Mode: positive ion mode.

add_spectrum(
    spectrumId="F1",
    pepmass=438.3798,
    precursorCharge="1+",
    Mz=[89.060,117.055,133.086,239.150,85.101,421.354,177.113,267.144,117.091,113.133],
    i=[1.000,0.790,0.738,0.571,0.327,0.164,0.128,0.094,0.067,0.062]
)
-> Ion C23H52NO6+, likely [M+NH4]+ of C23H48O6; structure open. Class: Organooxygen compounds. RT 11.0 min.
Fragment ions: 85.101: C6H13+; 113.133: C8H17+; 117.055: C5H9O3+; 117.091: C6H13O2+; 239.150: C10H23O6+; 421.354: C23H49O6+ loss of NH3
Possible structures for C23H48O6 [M+NH4]+ (probability): 2-[2-[2-[2-(2-tridecoxyethoxy)ethoxy]ethoxy]ethoxy]ethanol, CCCCCCCCCCCCCOCCOCCOCCOCCOCCO (30%); not listed (70%)

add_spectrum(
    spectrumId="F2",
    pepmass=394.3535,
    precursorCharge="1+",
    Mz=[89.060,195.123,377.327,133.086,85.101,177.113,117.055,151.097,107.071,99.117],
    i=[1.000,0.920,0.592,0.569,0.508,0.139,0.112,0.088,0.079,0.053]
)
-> Ion C21H48NO5+, likely [M+NH4]+ of C21H44O5; structure open. RT 10.9 min.
Fragment ions: 85.101: C6H13+; 99.117: C7H15+; 107.071: C4H11O3+; 117.055: C5H9O3+; 151.097: C6H15O4+; 195.123: C8H19O5+; 377.327: C21H45O5+ loss of NH3
Possible structures for C21H44O5 [M+NH4]+ (probability): 2-[2-[2-(2-tridecoxyethoxy)ethoxy]ethoxy]ethanol, CCCCCCCCCCCCCOCCOCCOCCOCCO (39%); 2-[2-[2-[2-(11-methyldodecoxy)ethoxy]ethoxy]ethoxy]ethanol, CC(C)CCCCCCCCCCOCCOCCOCCOCCO (11%); CCCCCCCCCC(C)CCOCCOCCOCCOCCO (in silico) (3%); not listed (47%)

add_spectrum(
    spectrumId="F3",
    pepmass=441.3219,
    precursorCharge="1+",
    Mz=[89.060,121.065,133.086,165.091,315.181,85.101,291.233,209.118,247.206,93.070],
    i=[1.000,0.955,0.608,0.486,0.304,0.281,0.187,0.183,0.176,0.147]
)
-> Ion formula C25H45O6+; adduct and structure open. RT 10.7 min.
Fragment ions: 85.101: C6H13+; 93.070: C7H9+; 121.065: C8H9O+; 165.091: C10H13O2+; 209.118: C12H17O3+; 247.206: C17H27O+; 291.233: C19H31O2+; 315.181: C16H27O6+

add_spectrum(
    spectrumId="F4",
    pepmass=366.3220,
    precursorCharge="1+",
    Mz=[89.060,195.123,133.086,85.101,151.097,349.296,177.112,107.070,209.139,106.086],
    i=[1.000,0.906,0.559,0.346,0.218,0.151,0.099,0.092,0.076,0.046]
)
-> Ion C19H44NO5+, likely [M+NH4]+ of C19H40O5; structure open. RT 10.6 min.
Fragment ions: 85.101: C6H13+; 107.070: C4H11O3+; 151.097: C6H15O4+; 195.123: C8H19O5+; 209.139: C9H21O5+; 349.296: C19H41O5+ loss of NH3
Possible structures for C19H40O5 [M+NH4]+ (probability): 2-[2-[2-(2-undecoxyethoxy)ethoxy]ethoxy]ethanol, CCCCCCCCCCCOCCOCCOCCOCCO (49%); not listed (51%)

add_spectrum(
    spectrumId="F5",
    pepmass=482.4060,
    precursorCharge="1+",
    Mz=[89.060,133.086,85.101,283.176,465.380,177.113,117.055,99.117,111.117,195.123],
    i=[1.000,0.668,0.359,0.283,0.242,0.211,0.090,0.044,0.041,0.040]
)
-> Ion C25H56NO7+, likely [M+NH4]+ of C25H52O7; structure open. Class: Organooxygen compounds. RT 10.8 min.
Fragment ions: 85.101: C6H13+; 99.117: C7H15+; 111.117: C8H15+; 117.055: C5H9O3+; 283.176: C12H27O7+; 465.380: C25H53O7+ loss of NH3
Possible structures for C25H52O7 [M+NH4]+ (probability): CCCCCCCCCCCCCOCCOCCOCCOCCOCCOCCO (30%); CC(C)CCCCCCCCCCOCCOCCOCCOCCOCCOCCO (9%); not listed (61%)

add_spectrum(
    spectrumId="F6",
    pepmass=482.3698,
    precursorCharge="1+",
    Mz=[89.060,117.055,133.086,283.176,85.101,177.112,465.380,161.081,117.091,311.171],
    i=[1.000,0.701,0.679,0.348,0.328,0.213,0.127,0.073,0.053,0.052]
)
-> Ion C24H52NO8+, likely [M+NH4]+ of C24H48O8; structure open. Class: Carboxylic acids and derivatives. RT 10.9 min.
Fragment ions: 85.101: C6H13+; 89.060: C4H9O2+; 117.055: C5H9O3+; 117.091: C6H13O2+; 161.081: C7H13O4+; 177.112: C8H17O4+; 283.176: C12H27O7+; 311.171: C13H27O8+
Possible structures for C24H48O8 [M+NH4]+ (probability): CCCCCCCCCCCOCCOCCOCCOCCOCCOCC(=O)OC (in silico) (17%); not listed (83%)

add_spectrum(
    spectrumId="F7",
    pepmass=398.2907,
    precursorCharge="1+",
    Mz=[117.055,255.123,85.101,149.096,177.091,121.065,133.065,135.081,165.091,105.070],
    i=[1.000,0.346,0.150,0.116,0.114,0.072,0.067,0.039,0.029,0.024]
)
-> Ion formula C22H40NO5+; adduct and structure open. RT 11.0 min.
Fragment ions: 85.101: C6H13+; 117.055: C5H9O3+; 121.065: C8H9O+; 133.065: C9H9O+; 149.096: C10H13O+; 177.091: C11H13O2+; 255.123: C13H19O5+

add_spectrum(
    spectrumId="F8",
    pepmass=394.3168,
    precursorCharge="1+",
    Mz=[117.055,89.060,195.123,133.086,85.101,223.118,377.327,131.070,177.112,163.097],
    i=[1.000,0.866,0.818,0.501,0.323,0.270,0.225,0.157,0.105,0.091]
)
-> Ion C20H44NO6+, likely [M+NH4]+ of C20H40O6; structure open. RT 11.0 min.
Fragment ions: 85.101: C6H13+; 89.060: C4H9O2+; 117.055: C5H9O3+; 131.070: C6H11O3+; 163.097: C7H15O4+; 177.112: C8H17O4+; 195.123: C8H19O5+; 223.118: C9H19O6+
Possible structures for C20H40O6 [M+NH4]+ (probability): CCCCCCCCCCCOCCOCCOCCOCC(=O)OC (in silico) (12%); not listed (88%)

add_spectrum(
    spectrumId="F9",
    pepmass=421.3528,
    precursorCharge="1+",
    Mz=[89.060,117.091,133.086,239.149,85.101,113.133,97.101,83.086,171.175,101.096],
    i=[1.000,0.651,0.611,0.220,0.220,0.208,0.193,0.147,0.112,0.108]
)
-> Ion C23H49O6+, likely [M+H]+ of C23H48O6; structure open. RT 11.0 min.
Fragment ions: 83.086: C6H11+; 85.101: C6H13+; 97.101: C7H13+; 101.096: C6H13O+; 113.133: C8H17+; 117.091: C6H13O2+; 171.175: C11H23O+; 239.149: C10H23O6+

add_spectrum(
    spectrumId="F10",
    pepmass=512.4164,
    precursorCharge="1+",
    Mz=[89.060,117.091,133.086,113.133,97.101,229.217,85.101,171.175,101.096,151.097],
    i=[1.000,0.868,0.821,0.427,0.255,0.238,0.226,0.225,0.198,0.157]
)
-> Ion C26H58NO8+, likely [M+NH4]+ of C26H54O8; structure open. RT 10.7 min.
Fragment ions: 85.101: C6H13+; 89.060: C4H9O2+; 97.101: C7H13+; 101.096: C6H13O+; 113.133: C8H17+; 117.091: C6H13O2+; 151.097: C6H15O4+; 171.175: C11H23O+; 229.217: C14H29O2+
Possible structures for C26H54O8 [M+NH4]+ (probability): CCCCCCCCOCC(C)OCC(C)OCC(C)OCC(C)OCCOCCOCCO (in silico) (12%); not listed (88%)

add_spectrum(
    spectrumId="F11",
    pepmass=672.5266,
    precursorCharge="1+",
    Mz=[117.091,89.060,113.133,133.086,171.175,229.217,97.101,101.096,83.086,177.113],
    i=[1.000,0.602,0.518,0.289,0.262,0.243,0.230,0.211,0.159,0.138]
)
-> Ion C34H74NO11+, likely [M+NH4]+ of C34H70O11; structure open. RT 11.1 min.
Fragment ions: 83.086: C6H11+; 89.060: C4H9O2+; 97.101: C7H13+; 101.096: C6H13O+; 113.133: C8H17+; 117.091: C6H13O2+; 171.175: C11H23O+; 177.113: C8H17O4+; 229.217: C14H29O2+
Possible structures for C34H70O11 [M+NH4]+ (probability): CCCCCCCCOCC(C)OCC(C)OCC(C)OCC(C)OCC(C)OCC(C)OCCOCCOCCOCCO (in silico) (19%); not listed (81%)

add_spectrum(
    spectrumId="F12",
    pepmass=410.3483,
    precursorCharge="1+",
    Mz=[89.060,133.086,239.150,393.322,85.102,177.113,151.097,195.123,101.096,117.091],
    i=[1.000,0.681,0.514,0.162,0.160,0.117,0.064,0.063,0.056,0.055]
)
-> Ion C21H48NO6+, likely [M+NH4]+ of C21H44O6; structure open. RT 10.7 min.
Fragment ions: 85.102: C6H13+; 101.096: C6H13O+; 117.091: C6H13O2+; 151.097: C6H15O4+; 195.123: C8H19O5+; 239.150: C10H23O6+; 393.322: C21H45O6+ loss of NH3
Possible structures for C21H44O6 [M+NH4]+ (probability): 2-[2-[2-[2-(2-undecoxyethoxy)ethoxy]ethoxy]ethoxy]ethanol, CCCCCCCCCCCOCCOCCOCCOCCOCCO (23%); CCCCCCCCCC(C)OCCOCCOCCOCCOCCO (13%); not listed (64%)

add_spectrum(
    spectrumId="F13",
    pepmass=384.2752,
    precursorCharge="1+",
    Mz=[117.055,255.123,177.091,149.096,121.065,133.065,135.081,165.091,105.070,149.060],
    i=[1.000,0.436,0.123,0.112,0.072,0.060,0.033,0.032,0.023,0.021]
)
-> Ion formula C21H38NO5+; adduct and structure open. RT 10.8 min.
Fragment ions: 117.055: C5H9O3+; 121.065: C8H9O+; 133.065: C9H9O+; 149.096: C10H13O+; 177.091: C11H13O2+; 255.123: C13H19O5+

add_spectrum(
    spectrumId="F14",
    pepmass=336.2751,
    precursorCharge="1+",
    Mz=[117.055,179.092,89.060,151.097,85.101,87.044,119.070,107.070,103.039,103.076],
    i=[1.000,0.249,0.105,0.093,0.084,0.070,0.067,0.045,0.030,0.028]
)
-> Ion C17H38NO5+, likely [M+NH4]+ of C17H34O5; structure open. RT 10.8 min.
Fragment ions: 85.101: C6H13+; 87.044: C4H7O2+; 107.070: C4H11O3+; 117.055: C5H9O3+; 119.070: C5H11O3+; 151.097: C6H15O4+; 179.092: C7H15O5+
Possible structures for C17H34O5 [M+NH4]+ (probability): methyl 2-[2-(2-decoxyethoxy)ethoxy]acetate, CCCCCCCCCCOCCOCCOCC(=O)OC (22%); not listed (78%)

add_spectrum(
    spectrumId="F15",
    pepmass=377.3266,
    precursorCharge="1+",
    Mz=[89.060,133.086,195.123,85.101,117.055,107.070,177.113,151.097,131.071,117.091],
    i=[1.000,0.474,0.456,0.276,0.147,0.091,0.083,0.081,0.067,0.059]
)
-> Ion C21H45O5+, likely [M+H]+ of C21H44O5; structure open. Class: Organooxygen compounds. RT 11.0 min.
Fragment ions: 85.101: C6H13+; 107.070: C4H11O3+; 117.055: C5H9O3+; 117.091: C6H13O2+; 131.071: C6H11O3+; 151.097: C6H15O4+; 195.123: C8H19O5+
Possible structures for C21H44O5 [M+H]+ (probability): 2-[2-[2-(2-tridecoxyethoxy)ethoxy]ethoxy]ethanol, CCCCCCCCCCCCCOCCOCCOCCOCCO (43%); 2-[2-[2-[2-(11-methyldodecoxy)ethoxy]ethoxy]ethoxy]ethanol, CC(C)CCCCCCCCCCOCCOCCOCCOCCO (5%); not listed (52%)

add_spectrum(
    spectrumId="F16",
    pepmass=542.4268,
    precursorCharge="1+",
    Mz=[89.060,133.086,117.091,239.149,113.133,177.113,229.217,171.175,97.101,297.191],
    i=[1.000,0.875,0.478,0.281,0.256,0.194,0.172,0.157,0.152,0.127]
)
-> Ion C27H60NO9+, likely [M+NH4]+ of C27H56O9; structure open. RT 10.5 min.
Fragment ions: 89.060: C4H9O2+; 97.101: C7H13+; 113.133: C8H17+; 117.091: C6H13O2+; 171.175: C11H23O+; 177.113: C8H17O4+; 229.217: C14H29O2+; 239.149: C10H23O6+; 297.191: C13H29O7+
Possible structures for C27H56O9 [M+NH4]+ (probability): CCCCCCCCOCC(C)OCC(C)OCC(C)OCCOCCOCCOCCOCCO (in silico) (14%); not listed (86%)

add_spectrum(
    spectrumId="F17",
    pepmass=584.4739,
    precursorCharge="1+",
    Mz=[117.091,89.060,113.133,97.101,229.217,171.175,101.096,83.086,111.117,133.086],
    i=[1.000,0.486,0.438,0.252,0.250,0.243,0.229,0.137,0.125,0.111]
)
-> Ion C30H66NO9+, likely [M+NH4]+ of C30H62O9; structure open. RT 11.1 min.
Fragment ions: 83.086: C6H11+; 89.060: C4H9O2+; 97.101: C7H13+; 101.096: C6H13O+; 111.117: C8H15+; 113.133: C8H17+; 117.091: C6H13O2+; 171.175: C11H23O+; 229.217: C14H29O2+
Possible structures for C30H62O9 [M+NH4]+ (probability): CCCCCCCCOCC(C)OCC(C)OCC(C)OCC(C)OCC(C)OCC(C)OCCOCCO (in silico) (14%); not listed (86%)

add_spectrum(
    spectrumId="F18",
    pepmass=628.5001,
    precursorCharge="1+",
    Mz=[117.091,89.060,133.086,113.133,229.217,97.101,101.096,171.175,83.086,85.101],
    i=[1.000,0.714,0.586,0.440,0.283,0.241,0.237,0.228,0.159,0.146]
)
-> Ion C32H70NO10+, likely [M+NH4]+ of C32H66O10; structure open. RT 11.1 min.
Fragment ions: 83.086: C6H11+; 85.101: C6H13+; 89.060: C4H9O2+; 97.101: C7H13+; 101.096: C6H13O+; 113.133: C8H17+; 117.091: C6H13O2+; 171.175: C11H23O+; 229.217: C14H29O2+
Possible structures for C32H66O10 [M+NH4]+ (probability): CCCCCCCCOCC(C)OCC(C)OCC(C)OCC(C)OCC(C)OCC(C)OCCOCCOCCO (in silico) (21%); not listed (79%)

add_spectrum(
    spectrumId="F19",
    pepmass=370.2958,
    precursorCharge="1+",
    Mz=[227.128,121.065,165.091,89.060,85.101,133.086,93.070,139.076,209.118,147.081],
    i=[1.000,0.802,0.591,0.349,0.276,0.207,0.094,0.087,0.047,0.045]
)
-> Ion C21H40NO4+, likely [M+NH4]+ of C21H36O4; structure open. RT 10.7 min.
Fragment ions: 85.101: C6H13+; 93.070: C7H9+; 121.065: C8H9O+; 139.076: C8H11O2+; 147.081: C10H11O+; 165.091: C10H13O2+; 227.128: C12H19O4+
Possible structures for C21H36O4 [M+NH4]+ (probability): CCCCCCC(C)(C)c1ccc(OCCOCCOCCO)cc1 (29%); not listed (71%)

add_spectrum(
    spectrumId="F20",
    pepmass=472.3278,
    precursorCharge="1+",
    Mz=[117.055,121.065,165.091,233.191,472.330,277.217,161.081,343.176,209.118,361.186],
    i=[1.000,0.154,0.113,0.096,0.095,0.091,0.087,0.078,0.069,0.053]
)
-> Ion C25H46NO7+, likely [M+NH4]+ of C25H42O7; structure open. RT 10.8 min.
Fragment ions: 117.055: C5H9O3+; 121.065: C8H9O+; 161.081: C7H13O4+; 165.091: C10H13O2+; 209.118: C12H17O3+; 233.191: C16H25O+; 277.217: C18H29O2+; 343.176: C17H27O7+; 472.330: precursor
Possible structures for C25H42O7 [M+NH4]+ (probability): COC(=O)COCCOCCOCCOCCOc1ccc(C(C)(C)CC(C)(C)C)cc1 (in silico) (21%); CCCCCCCCc1ccc(OCCOCCOCCOCCOCC(=O)OC)cc1 (4%); not listed (75%)

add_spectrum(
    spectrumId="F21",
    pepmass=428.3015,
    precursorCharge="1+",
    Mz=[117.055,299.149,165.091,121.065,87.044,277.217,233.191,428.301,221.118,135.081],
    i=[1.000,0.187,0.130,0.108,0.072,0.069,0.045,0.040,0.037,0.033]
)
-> Ion C23H42NO6+, likely [M+NH4]+ of C23H38O6; structure open. Class: Benzene and substituted derivatives. RT 10.8 min.
Fragment ions: 87.044: C4H7O2+; 117.055: C5H9O3+; 121.065: C8H9O+; 165.091: C10H13O2+; 233.191: C16H25O+; 277.217: C18H29O2+; 299.149: C15H23O6+; 428.301: precursor
Possible structures for C23H38O6 [M+NH4]+ (probability): COC(=O)COCCOCCOCCOc1ccc(C(C)(C)CC(C)(C)C)cc1 (in silico) (20%); CCCCCCCCc1ccc(OCCOCCOCCOCC(=O)OC)cc1 (4%); not listed (76%)

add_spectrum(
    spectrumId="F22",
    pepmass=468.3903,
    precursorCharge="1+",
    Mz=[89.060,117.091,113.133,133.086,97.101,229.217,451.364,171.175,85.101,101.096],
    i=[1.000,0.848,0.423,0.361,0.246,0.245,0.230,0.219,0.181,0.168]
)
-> Ion C24H54NO7+, likely [M+NH4]+ of C24H50O7; structure open. RT 10.8 min.
Fragment ions: 85.101: C6H13+; 97.101: C7H13+; 101.096: C6H13O+; 113.133: C8H17+; 117.091: C6H13O2+; 171.175: C11H23O+; 229.217: C14H29O2+; 451.364: C24H51O7+ loss of NH3
Possible structures for C24H50O7 [M+NH4]+ (probability): CCCCCCCCOCC(C)OCC(C)OCC(C)OCC(C)OCCOCCO (in silico) (12%); Hexaethylene glycol monododecyl ether, CCCCCCCCCCCCOCCOCCOCCOCCOCCOCCO (4%); not listed (84%)

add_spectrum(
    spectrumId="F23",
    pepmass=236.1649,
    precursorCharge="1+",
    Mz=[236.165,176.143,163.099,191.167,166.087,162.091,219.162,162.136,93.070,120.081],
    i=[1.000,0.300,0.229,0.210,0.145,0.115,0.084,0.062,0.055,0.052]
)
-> Ion C14H22NO2+, likely [M+H]+ of C14H21NO2; structure open. RT 10.5 min.
Fragment ions: 93.070: C7H9+; 120.081: C8H10N+; 162.091: C10H12NO+ loss of C4H10O; 163.099: C10H13NO+•; 166.087: C9H12NO2+ loss of C5H10; 176.143: C12H18N+ loss of C2H4O2; 191.167: C13H21N+•; 219.162: C14H21NO+•; 236.165: precursor
Possible structures for C14H21NO2 [M+H]+ (probability): 2,6-ditert-butyl-4-nitrosophenol, CC(C)(C)c1cc(N=O)cc(C(C)(C)C)c1O (12%); not listed (88%)

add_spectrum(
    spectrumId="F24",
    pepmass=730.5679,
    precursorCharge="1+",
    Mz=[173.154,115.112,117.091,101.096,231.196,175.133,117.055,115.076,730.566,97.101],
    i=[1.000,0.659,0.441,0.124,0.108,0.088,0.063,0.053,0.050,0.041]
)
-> Ion C37H80NO12+, likely [M+NH4]+ of C37H76O12; structure open. Class: Organooxygen compounds. RT 11.1 min.
Fragment ions: 97.101: C7H13+; 101.096: C6H13O+; 115.076: C6H11O2+; 115.112: C7H15O+; 117.055: C5H9O3+; 117.091: C6H13O2+; 173.154: C10H21O2+; 175.133: C9H19O3+; 231.196: C13H27O3+; 730.566: precursor
Possible structures for C37H76O12 [M+NH4]+ (probability): CCCCOCC(C)OCC(C)OCC(C)OCC(C)OCC(C)OCC(C)OCC(C)OCC(C)OCC(C)OCC(C)OCC(C)O (38%); CCCCOC(C)COC(C)COC(C)COC(C)COC(C)COC(C)COC(C)COC(C)COC(C)COC(C)COC(C)CO (13%); CCCCOCCCOCCCOCCCOCCCOCCCOCCCOCCCOCCCOCCCOCCCOCCCO (3%); not listed (46%)

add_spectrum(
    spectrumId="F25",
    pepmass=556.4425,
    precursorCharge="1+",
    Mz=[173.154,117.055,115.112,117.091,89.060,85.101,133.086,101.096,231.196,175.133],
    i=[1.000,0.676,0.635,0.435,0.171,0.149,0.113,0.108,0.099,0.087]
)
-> Ion C28H62NO9+, likely [M+NH4]+ of C28H58O9; structure open. RT 10.5 min.
Fragment ions: 85.101: C6H13+; 89.060: C4H9O2+; 101.096: C6H13O+; 115.112: C7H15O+; 117.055: C5H9O3+; 117.091: C6H13O2+; 173.154: C10H21O2+; 175.133: C9H19O3+; 231.196: C13H27O3+
Possible structures for C28H58O9 [M+NH4]+ (probability): CCCCOCC(C)OCC(C)OCC(C)OCC(C)OCC(C)OCC(C)OCC(C)OCC(C)O (10%); not listed (90%)

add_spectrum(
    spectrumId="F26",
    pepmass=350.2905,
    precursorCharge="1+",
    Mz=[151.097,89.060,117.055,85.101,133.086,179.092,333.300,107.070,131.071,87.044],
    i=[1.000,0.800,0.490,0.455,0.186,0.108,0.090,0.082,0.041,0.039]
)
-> Ion C18H40NO5+, likely [M+NH4]+ of C18H36O5; structure open. RT 11.0 min.
Fragment ions: 85.101: C6H13+; 107.070: C4H11O3+; 117.055: C5H9O3+; 131.071: C6H11O3+; 151.097: C6H15O4+; 179.092: C7H15O5+
Possible structures for C18H36O5 [M+NH4]+ (probability): CCCCCCCCCCCOCCOCCOCC(=O)OC (in silico) (8%); CCCCCCCCCCCOCCOCCOCCOC=O (in silico) (4%); not listed (88%)

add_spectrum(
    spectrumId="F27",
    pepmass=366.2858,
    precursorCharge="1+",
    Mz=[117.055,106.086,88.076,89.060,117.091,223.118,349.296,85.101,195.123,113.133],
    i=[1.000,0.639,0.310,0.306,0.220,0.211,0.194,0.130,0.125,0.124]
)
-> Ion formula C18H40NO6+; adduct and structure open. RT 10.6 min.
Fragment ions: 85.101: C6H13+; 89.060: C4H9O2+; 113.133: C8H17+; 117.055: C5H9O3+; 117.091: C6H13O2+; 195.123: C8H19O5+; 223.118: C9H19O6+

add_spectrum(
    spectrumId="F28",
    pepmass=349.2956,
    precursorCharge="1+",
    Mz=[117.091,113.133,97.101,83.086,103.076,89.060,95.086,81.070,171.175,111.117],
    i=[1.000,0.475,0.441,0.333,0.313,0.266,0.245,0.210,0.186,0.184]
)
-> Ion C19H41O5+, likely [M+H]+ of C19H40O5; structure open. RT 10.6 min.
Fragment ions: 81.070: C6H9+; 83.086: C6H11+; 95.086: C7H11+; 97.101: C7H13+; 103.076: C5H11O2+; 111.117: C8H15+; 113.133: C8H17+; 117.091: C6H13O2+; 171.175: C11H23O+
Possible structures for C19H40O5 [M+H]+ (probability): CCCCCCCCOCC(C)OCC(C)OCC(C)OCCO (in silico) (10%); not listed (90%)

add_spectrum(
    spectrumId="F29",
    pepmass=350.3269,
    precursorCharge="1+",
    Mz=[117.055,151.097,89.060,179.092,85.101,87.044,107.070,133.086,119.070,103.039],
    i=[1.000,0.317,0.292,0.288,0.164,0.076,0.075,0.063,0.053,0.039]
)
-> Ion C19H44NO4+, likely [M+NH4]+ of C19H40O4; structure open. Class: Organooxygen compounds. RT 11.0 min.
Fragment ions: 85.101: C6H13+; 87.044: C4H7O2+; 107.070: C4H11O3+; 117.055: C5H9O3+; 119.070: C5H11O3+; 151.097: C6H15O4+
Possible structures for C19H40O4 [M+NH4]+ (probability): 2-[2-(2-tridecoxyethoxy)ethoxy]ethanol, CCCCCCCCCCCCCOCCOCCOCCO (48%); not listed (52%)

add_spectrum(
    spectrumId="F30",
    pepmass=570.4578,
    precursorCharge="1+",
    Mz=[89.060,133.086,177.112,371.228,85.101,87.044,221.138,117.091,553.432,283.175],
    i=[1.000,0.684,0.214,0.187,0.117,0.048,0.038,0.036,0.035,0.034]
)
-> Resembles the [M+NH4]+ spectrum of Polidocanol (CCCCCCCCCCCCOCCOCCOCCOCCOCCOCCOCCOCCOCCO, m/z 600.4681); the precursor differs by -CH2O. Formula C29H60O9, [M+NH4]+. The formula is firmer than the structure. RT 11.0 min.
Fragment ions: 85.101: C6H13+; 87.044: C4H7O2+; 89.060: C4H9O2+; 117.091: C6H13O2+; 177.112: C8H17O4+; 221.138: C10H21O5+; 283.175: C12H27O7+; 371.228: C16H35O9+; 553.432: C29H61O9+ loss of NH3

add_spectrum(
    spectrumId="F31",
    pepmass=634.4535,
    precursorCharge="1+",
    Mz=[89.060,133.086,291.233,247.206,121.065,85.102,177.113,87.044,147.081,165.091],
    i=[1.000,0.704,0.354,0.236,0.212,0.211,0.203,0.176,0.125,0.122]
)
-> Nonoxynol-9, C33H60O10, [M+NH4]+, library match (level 2). SMILES CCCCCCCCCc1ccc(OCCOCCOCCOCCOCCOCCOCCOCCOCCO)cc1. RT 10.7 min.
Fragment ions: 85.102: C6H13+ from *CCCCCC; 87.044: C4H7O2+; 89.060: C4H9O2+ from *CCOCCO; 121.065: C8H9O+; 147.081: C10H11O+; 165.091: C10H13O2+; 177.113: C8H17O4+ from *CCOCCOCCOCCO; 247.206: C17H27O+ from *CCOc1ccc(CCCCCCCCC)cc1; 291.233: C19H31O2+ from *CCOCCOc1ccc(CCCCCCCCC)cc1

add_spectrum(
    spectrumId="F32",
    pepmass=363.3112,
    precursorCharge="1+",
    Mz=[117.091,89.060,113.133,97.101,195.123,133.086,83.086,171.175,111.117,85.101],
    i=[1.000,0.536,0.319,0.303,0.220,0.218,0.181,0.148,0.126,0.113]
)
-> Ion C20H43O5+, likely [M+H]+ of C20H42O5; structure open. RT 10.8 min.
Fragment ions: 83.086: C6H11+; 85.101: C6H13+; 97.101: C7H13+; 111.117: C8H15+; 113.133: C8H17+; 117.091: C6H13O2+; 171.175: C11H23O+; 195.123: C8H19O5+

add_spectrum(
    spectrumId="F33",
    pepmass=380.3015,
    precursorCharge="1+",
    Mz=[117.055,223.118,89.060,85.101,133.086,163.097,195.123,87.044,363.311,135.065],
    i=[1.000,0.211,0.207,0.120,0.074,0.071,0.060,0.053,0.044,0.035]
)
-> Ion C19H42NO6+, likely [M+NH4]+ of C19H38O6; structure open. RT 10.8 min.
Fragment ions: 85.101: C6H13+; 87.044: C4H7O2+; 89.060: C4H9O2+; 117.055: C5H9O3+; 163.097: C7H15O4+; 195.123: C8H19O5+; 223.118: C9H19O6+
Possible structures for C19H38O6 [M+NH4]+ (probability): methyl 2-[2-[2-(2-decoxyethoxy)ethoxy]ethoxy]acetate, CCCCCCCCCCOCCOCCOCCOCC(=O)OC (46%); not listed (54%)

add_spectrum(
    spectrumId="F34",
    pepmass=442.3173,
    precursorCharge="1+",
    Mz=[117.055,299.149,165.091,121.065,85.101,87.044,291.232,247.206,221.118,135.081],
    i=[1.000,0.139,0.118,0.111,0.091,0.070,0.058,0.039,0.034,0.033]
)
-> Ion formula C24H44NO6+; adduct and structure open. RT 11.0 min.
Fragment ions: 85.101: C6H13+; 87.044: C4H7O2+; 117.055: C5H9O3+; 121.065: C8H9O+; 165.091: C10H13O2+; 291.232: C19H31O2+; 299.149: C15H23O6+

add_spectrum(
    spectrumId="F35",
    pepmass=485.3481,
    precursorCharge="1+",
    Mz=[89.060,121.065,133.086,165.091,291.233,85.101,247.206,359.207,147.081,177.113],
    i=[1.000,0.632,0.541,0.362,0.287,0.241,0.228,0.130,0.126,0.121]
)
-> Ion formula C27H49O7+; adduct and structure open. RT 10.7 min.
Fragment ions: 85.101: C6H13+; 121.065: C8H9O+; 147.081: C10H11O+; 165.091: C10H13O2+; 247.206: C17H27O+; 291.233: C19H31O2+; 359.207: C18H31O7+

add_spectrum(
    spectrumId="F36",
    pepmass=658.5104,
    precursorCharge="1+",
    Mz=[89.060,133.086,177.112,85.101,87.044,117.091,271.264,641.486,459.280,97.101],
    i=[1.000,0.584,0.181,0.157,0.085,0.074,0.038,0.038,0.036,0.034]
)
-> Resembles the [M+NH4]+ spectrum of Polidocanol (CCCCCCCCCCCCOCCOCCOCCOCCOCCOCCOCCOCCOCCO, m/z 600.4681); the precursor differs by +C3H6O. Ion C33H72NO11+, neutral C33H68O11. The formula is firmer than the structure. RT 11.1 min.
Fragment ions: 85.101: C6H13+; 87.044: C4H7O2+; 89.060: C4H9O2+; 97.101: C7H13+; 117.091: C6H13O2+; 177.112: C8H17O4+; 271.264: C17H35O2+; 641.486: C33H69O11+ loss of NH3

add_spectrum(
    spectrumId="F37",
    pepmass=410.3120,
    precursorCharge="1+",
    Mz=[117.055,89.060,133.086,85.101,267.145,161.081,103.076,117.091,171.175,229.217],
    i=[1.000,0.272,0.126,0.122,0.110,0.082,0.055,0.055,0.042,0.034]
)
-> Ion C20H44NO7+, likely [M+NH4]+ of C20H40O7; structure open. Class: Carboxylic acids and derivatives. RT 10.5 min.
Fragment ions: 85.101: C6H13+; 89.060: C4H9O2+; 103.076: C5H11O2+; 117.055: C5H9O3+; 117.091: C6H13O2+; 161.081: C7H13O4+; 171.175: C11H23O+; 267.145: C11H23O7+
Possible structures for C20H40O7 [M+NH4]+ (probability): CCCCCCCCCOCCOCCOCCOCCOCC(=O)OC (in silico) (21%); not listed (79%)

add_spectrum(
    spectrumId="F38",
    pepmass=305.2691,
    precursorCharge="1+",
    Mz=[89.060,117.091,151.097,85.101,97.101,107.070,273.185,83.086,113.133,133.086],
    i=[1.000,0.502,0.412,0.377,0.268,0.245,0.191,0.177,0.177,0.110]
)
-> Ion C17H37O4+, likely [M+H]+ of C17H36O4; structure open. Class: Organooxygen compounds. RT 10.6 min.
Fragment ions: 83.086: C6H11+; 85.101: C6H13+; 97.101: C7H13+; 107.070: C4H11O3+; 113.133: C8H17+; 117.091: C6H13O2+; 151.097: C6H15O4+

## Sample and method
Source given for the study: environmental samples
Mass spectrometer: Q Exactive
Preparation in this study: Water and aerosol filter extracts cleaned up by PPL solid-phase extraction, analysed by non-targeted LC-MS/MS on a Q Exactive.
This injection: material: coastal water dissolved organic matter (PPL extract)
Project: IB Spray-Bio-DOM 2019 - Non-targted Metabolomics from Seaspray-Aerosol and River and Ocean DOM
